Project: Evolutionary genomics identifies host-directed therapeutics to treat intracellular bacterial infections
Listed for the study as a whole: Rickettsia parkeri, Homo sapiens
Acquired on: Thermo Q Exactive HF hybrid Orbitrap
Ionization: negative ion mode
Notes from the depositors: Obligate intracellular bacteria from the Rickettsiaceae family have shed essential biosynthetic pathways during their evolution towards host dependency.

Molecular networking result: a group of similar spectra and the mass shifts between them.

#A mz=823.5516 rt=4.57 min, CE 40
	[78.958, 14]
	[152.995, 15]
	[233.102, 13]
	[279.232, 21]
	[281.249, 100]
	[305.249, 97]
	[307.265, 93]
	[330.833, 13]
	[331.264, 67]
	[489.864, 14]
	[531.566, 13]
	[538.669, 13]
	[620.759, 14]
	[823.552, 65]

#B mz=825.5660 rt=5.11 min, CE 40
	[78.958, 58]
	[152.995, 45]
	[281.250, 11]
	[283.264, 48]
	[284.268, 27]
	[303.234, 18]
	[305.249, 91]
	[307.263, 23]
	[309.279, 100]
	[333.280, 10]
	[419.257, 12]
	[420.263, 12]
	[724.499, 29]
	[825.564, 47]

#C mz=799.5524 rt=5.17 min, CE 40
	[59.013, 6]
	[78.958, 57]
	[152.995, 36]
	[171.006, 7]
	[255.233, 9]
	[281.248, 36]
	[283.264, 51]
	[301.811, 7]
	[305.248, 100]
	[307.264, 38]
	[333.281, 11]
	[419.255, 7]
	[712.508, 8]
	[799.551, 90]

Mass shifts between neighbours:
A = C +C2 (23.999)
B = C +C2H2 (26.014)

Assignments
A: Peaks explained: 331.264 C22H35O2-, 307.265 C20H35O2-, 305.249 C20H33O2-, 281.249 C18H33O2-, 279.232 C18H31O2-, 152.995 C3H6O5P-. Level 3: PG 40:5 | C46H81O10P | [M-H]-. Sum composition; the individual chains are not resolved.
C: Main product ions: 307.264 C20H35O2-, 305.248 C20H33O2-, 283.264 C18H35O2-, 152.995 C3H6O5P-. Fragments are those of a phosphatidylglycerol (or its isomer BMP). Mass fits PG 38:3, C44H81O10P, as [M-H]-.
B: PG 20:1_20:3, C46H83O10P, [M-H]-; phosphatidylglycerol (or its isomer BMP) by its class-specific fragments. Chain lengths come from the fragments; sn-positions and double-bond positions are open.
